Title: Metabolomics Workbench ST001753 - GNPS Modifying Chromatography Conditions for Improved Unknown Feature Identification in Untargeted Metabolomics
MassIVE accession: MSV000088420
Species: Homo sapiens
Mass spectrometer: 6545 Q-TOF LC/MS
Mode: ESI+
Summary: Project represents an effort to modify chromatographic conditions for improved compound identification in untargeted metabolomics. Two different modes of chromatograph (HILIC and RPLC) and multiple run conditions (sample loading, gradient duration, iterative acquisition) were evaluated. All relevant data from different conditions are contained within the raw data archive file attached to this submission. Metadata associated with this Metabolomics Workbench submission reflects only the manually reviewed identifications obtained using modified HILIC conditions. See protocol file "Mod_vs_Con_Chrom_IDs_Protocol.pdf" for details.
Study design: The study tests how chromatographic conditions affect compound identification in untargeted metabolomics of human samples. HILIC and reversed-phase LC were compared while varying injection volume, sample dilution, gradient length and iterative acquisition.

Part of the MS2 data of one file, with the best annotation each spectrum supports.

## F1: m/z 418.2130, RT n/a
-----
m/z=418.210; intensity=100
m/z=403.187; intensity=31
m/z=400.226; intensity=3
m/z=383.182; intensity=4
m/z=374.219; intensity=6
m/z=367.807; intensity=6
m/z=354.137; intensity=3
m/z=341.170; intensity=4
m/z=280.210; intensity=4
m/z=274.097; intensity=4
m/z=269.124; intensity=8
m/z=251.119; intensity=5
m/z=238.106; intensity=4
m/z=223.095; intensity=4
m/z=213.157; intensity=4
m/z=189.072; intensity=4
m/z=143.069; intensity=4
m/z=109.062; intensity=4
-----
Unknown.

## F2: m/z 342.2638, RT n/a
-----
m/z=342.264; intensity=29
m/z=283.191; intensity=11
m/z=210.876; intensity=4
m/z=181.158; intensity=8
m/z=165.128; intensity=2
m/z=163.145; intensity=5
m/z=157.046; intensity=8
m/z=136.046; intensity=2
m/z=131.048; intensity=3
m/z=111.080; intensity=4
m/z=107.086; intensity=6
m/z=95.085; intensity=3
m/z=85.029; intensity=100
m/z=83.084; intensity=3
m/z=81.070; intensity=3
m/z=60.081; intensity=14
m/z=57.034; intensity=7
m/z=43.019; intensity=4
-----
Level 3: CAR 12:1 | C19H35NO4 | [M+H]+.
Peaks:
  57.034 C3H5O+
  60.081 C3H10N+
  85.029 C4H5O2+
  107.086 C8H11+
  111.080 C7H11O+
  181.158 C12H21O+
  283.191 C16H27O4+ loss of C3H9N
  342.264 C19H36NO4+ precursor

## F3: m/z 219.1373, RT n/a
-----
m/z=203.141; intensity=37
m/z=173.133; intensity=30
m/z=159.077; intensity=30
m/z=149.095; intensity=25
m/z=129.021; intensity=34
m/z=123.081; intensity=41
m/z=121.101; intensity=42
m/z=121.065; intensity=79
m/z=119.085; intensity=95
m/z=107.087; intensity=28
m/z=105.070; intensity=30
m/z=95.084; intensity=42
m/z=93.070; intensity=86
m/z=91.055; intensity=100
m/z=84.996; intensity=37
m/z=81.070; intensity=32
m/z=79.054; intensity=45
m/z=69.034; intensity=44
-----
The ion is C14H19O2+.
Peaks:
  79.054 C6H7+
  81.070 C6H9+
  91.055 C7H7+
  93.070 C7H9+
  105.070 C8H9+
  119.085 C9H11+
  121.065 C8H9O+ loss of C6H10O
  121.101 C9H13+ loss of C5H6O2
  123.081 C8H11O+ loss of C6H8O
  173.133 C13H17+ loss of CH2O2

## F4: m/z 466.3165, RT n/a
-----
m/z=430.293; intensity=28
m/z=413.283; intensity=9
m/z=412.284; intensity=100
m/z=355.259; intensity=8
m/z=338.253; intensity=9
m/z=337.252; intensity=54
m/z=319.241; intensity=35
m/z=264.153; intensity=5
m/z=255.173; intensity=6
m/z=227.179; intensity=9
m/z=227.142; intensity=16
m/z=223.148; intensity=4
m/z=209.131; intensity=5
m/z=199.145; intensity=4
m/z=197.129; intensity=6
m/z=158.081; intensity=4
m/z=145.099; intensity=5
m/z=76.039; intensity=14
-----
Tentative: glycocholic acid (C26H43NO6, [M+H]+), CC12CCC(O)CC1CC(O)C1C2CC(O)C2(C)C(C(C)CCC(=O)NCC(=O)O)CCC12, or a close isomer.
Peaks:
  76.039 C2H6NO2+
  158.081 C7H12NO3+
  227.142 C16H19O+
  227.179 C17H23+
  319.241 C24H31+
  337.252 C24H33O+
  412.284 C26H38NO3+ loss of 3 H2O
  430.293 C26H40NO4+ loss of 2 H2O

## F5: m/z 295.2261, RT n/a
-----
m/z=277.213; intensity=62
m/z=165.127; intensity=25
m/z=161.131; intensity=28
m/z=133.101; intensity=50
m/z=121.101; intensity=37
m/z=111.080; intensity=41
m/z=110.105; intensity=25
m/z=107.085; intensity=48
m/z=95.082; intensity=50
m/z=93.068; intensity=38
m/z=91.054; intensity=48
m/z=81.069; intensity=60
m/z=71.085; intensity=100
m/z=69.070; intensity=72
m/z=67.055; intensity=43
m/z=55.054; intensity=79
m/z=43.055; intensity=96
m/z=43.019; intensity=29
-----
The ion is C18H31O3+.
Peaks:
  43.019 C2H3O+
  43.055 C3H7+
  55.054 C4H7+
  67.055 C5H7+
  69.070 C5H9+
  71.085 C5H11+
  81.069 C6H9+
  91.054 C7H7+
  107.085 C8H11+
  111.080 C7H11O+
  121.101 C9H13+
  133.101 C10H13+
  161.131 C12H17+
  165.127 C11H17O+

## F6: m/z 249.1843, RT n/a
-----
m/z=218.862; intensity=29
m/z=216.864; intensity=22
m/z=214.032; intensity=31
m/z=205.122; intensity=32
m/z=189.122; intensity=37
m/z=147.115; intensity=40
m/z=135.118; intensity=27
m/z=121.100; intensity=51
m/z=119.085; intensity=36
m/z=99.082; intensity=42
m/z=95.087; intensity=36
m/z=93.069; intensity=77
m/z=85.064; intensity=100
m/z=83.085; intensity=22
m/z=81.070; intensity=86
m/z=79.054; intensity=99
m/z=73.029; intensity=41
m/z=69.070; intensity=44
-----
The ion is C16H25O2+.
Peaks:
  69.070 C5H9+
  79.054 C6H7+
  81.070 C6H9+
  83.085 C6H11+
  85.064 C5H9O+
  93.069 C7H9+
  119.085 C9H11+
  121.100 C9H13+
  205.122 C13H17O2+ loss of C3H8

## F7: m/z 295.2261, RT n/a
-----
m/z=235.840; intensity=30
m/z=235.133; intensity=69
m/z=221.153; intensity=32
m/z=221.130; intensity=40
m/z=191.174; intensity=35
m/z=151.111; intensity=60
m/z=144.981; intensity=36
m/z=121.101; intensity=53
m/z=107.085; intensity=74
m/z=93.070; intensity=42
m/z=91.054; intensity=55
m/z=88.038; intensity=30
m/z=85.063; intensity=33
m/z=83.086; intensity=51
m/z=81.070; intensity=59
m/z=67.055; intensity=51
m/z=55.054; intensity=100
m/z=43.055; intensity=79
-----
The ion is C18H31O3+.
Peaks:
  43.055 C3H7+
  55.054 C4H7+
  67.055 C5H7+
  81.070 C6H9+
  83.086 C6H11+
  91.054 C7H7+
  93.070 C7H9+
  107.085 C8H11+
  121.101 C9H13+
  151.111 C10H15O+
  221.153 C14H21O2+ loss of C4H10O

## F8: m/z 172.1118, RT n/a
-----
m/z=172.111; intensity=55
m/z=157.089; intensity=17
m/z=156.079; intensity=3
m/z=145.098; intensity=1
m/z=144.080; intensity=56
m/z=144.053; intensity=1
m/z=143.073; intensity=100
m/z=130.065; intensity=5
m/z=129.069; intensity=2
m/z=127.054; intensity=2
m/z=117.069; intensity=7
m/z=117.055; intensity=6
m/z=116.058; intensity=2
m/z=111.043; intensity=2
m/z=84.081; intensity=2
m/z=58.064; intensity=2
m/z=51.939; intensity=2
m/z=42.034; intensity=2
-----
The ion is C12H14N+.
Peaks:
  117.069 C9H9+ loss of C3H5N
  130.065 C9H8N+ loss of C3H6
  143.073 C10H9N+•
  144.080 C10H10N+ loss of C2H4
  157.089 C11H11N+•
  172.111 C12H14N+ precursor
